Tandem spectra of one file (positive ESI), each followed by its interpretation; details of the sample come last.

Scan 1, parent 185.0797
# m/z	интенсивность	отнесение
185.080	999	C9H13O4+ precursor
170.057	617
153.054	180	C8H9O3+ loss of CH4O
155.074	76
163.115	67
171.062	62
167.106	45
-> C9H13O4+; most likely C9H12O4 as [M+H]+. No structure assigned. Class: Phenols. Estimated probability 0.98. Retention time: 160 s.
Candidates for C9H12O4 [M+H]+, with the chance of each: 0.21 3,4,5-Trimethoxyphenol, COc1cc(O)cc(OC)c1OC; 0.05 2,3,5-trimethoxyphenol, COc1cc(O)c(OC)c(OC)c1; 0.05 ubiquinol-0, COc1c(O)cc(C)c(O)c1OC; 0.05 2,4,6-Trimethoxyphenol, COc1cc(OC)c(O)c(OC)c1; 0.64 other

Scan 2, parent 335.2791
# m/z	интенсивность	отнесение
195.123	999	C8H19O5+ loss of C10H20
335.281	965	C18H39O5+ precursor
253.216	211	C16H29O2+ loss of C2H10O3
254.210	150
151.101	141
229.215	121	C14H29O2+ loss of C4H10O3
277.230	115
133.084	110
89.061	105
319.223	105
220.176	103
175.114	99
177.110	97
202.043	94
305.209	91
333.203	91
182.099	90
332.931	90
263.214	85
193.123	84
263.158	84
292.256	78
288.190	71
181.076	66
273.245	66
235.175	60
281.182	60
278.109	57
-> C18H39O5+; most likely C18H38O5 as [M+H]+. No structure assigned. Estimated probability 0.94. Retention time: 340 s.
Candidates for C18H38O5 [M+H]+, with the chance of each: 0.37 2-[2-[2-(2-decoxyethoxy)ethoxy]ethoxy]ethanol, CCCCCCCCCCOCCOCCOCCOCCO; 0.05 2-[2-[2-[2-(2-methylnonoxy)ethoxy]ethoxy]ethoxy]ethanol, CCCCCCCC(C)COCCOCCOCCOCCO; 0.05 2-[2-[2-[2-(3-methylnonoxy)ethoxy]ethoxy]ethoxy]ethanol, CCCCCCC(C)CCOCCOCCOCCOCCO; 0.04 2-[2-[2-(2-decan-5-yloxyethoxy)ethoxy]ethoxy]ethanol, CCCCCC(CCCC)OCCOCCOCCOCCO; 0.03 2-[2-[2-(2-decan-3-yloxyethoxy)ethoxy]ethoxy]ethanol, CCCCCCCC(CC)OCCOCCOCCOCCO; 0.46 other

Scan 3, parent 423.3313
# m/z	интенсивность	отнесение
423.331	999	C22H47O7+ precursor
283.175	473	C12H27O7+ loss of C10H20
177.112	254	C8H17O4+
133.085	204	C6H13O3+
89.060	196	C4H9O2+
229.216	148	C14H29O2+ loss of C8H18O5
141.164	138	C10H21+
221.141	94
195.118	82
273.243	81	C16H33O3+ loss of C6H14O4
85.101	75	C6H13+
265.166	73	C12H25O6+ loss of C10H22O
320.298	72
165.092	56
131.065	55
284.179	47
103.079	44
239.147	44	C10H23O6+ loss of C12H24O
175.098	44
249.188	38
179.128	36	C8H19O4+
379.181	35
118.098	35
83.085	33	C6H11+
240.156	33
405.283	33
272.235	32
305.158	30
-> C22H47O7+; most likely C22H46O7 as [M+H]+. No structure assigned. Class: Organooxygen compounds. Estimated probability 0.93. Retention time: 344 s.
Candidates for C22H46O7 [M+H]+, with the chance of each: 0.47 CCCCCCCCCCOCCOCCOCCOCCOCCOCCO; 0.04 CC(C)CCCCCCCOCCOCCOCCOCCOCCOCCO; 0.04 CCCCCC(CCC)COCCOCCOCCOCCOCCOCCO; 0.45 other

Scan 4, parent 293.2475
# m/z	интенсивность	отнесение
293.248	999	C19H33O2+ precursor
109.102	467	C8H13+ loss of C11H20O2
261.216	342
243.210	279	C18H27+ loss of CH6O2
95.084	226	C7H11+ loss of C12H22O2
123.118	172	C9H15+ loss of C10H18O2
147.118	134
191.144	118	C13H19O+ loss of C6H14O
135.117	112	C10H15+ loss of C9H18O2
165.126	105	C11H17O+ loss of C8H16O
235.207	104	C16H27O+ loss of C3H6O
163.113	101
209.161	100
187.157	97
173.137	94
237.189	93
81.072	83
133.105	83
213.184	81	C13H25O2+ loss of C6H8
275.201	72
137.133	70	C10H17+ loss of C9H16O2
177.165	70
252.176	64
197.153	63	C12H21O2+ loss of C7H12
99.082	59
111.119	59
211.130	59
137.092	58
-> Ion formula C19H33O2+; adduct and structure open. Class: Fatty Acyls. Estimated probability 0.99. Retention time: 410 s.

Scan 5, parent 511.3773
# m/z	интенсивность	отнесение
451.359	999	C31H47O2+ loss of C2H4O2
203.178	814	C15H23+
511.379	629	C33H51O4+ precursor
391.335	489	C29H43+ loss of C4H8O4
187.151	422
249.186	374	C16H25O2+
201.162	344	C15H21+
452.361	310
189.162	242	C14H21+
191.177	220
204.182	212
175.151	195
263.201	192	C17H27O2+
469.368	174	C31H49O3+ loss of C2H2O
119.085	168	C9H11+
275.216	168
191.106	159	C12H15O2+
509.332	155
95.086	146	C7H11+
453.359	142
159.122	141
471.371	141
161.134	122
341.249	122	C23H33O2+ loss of C10H18O2
107.089	119
281.224	111	C21H29+
267.215	100
493.416	98
-> Ion formula C33H51O4+; adduct and structure open. Estimated probability 0.98. Retention time: 483 s.

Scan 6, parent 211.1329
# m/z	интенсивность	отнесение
211.132	999	C12H19O3+ precursor
193.123	707	C12H17O2+ loss of H2O
99.043	261	C5H7O2+ loss of C7H12O
194.126	238
96.053	202
177.157	184
147.115	120
113.055	46
-> Ion formula C12H19O3+; adduct and structure open. Estimated probability 0.91. Retention time: 504 s.
Candidates for C12H18O3 [M+H]+, with the chance of each: 0.11 CC(C)C(O)=C1C(=O)CC(C)(C)CC1=O; 0.89 other

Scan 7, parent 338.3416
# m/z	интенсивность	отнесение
338.341	999	C22H44NO+ precursor
321.315	120	C22H41O+ loss of NH3
303.306	46	C22H39+ loss of H2O + NH3
97.102	18	C7H13+
322.316	16
163.147	13	C12H19+ loss of C10H25NO
111.117	12	C8H15+
95.086	12	C7H11+
268.263	11	C17H34NO+ loss of C5H10
114.092	11	C6H12NO+
111.081	10	C7H11O+
109.099	10
97.064	8	C6H9O+
282.276	8
128.107	8	C7H14NO+
212.201	8	C13H26NO+ loss of C9H18
184.168	8	C11H22NO+ loss of C11H22
135.116	8	C10H15+
240.224	8
149.131	8	C11H17+ loss of C11H27NO
167.143	7	C11H19O+ loss of C11H25N
100.074	6
142.125	6
261.256	6	C19H33+ loss of C3H11NO
107.087	6
241.238	5
93.070	5	C7H9+
191.182	5
-> Ion formula C22H44NO+; adduct and structure open. Class: Fatty Acyls. Estimated probability 1.00. Retention time: 507 s.

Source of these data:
Organism: Homo sapiens
Mass spectrometer: maXis
Preparation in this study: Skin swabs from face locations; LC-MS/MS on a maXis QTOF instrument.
Sample: time: day 14, 24 hours after use; material: facial skin swab; treatment: Colgate facial cleanser
Study: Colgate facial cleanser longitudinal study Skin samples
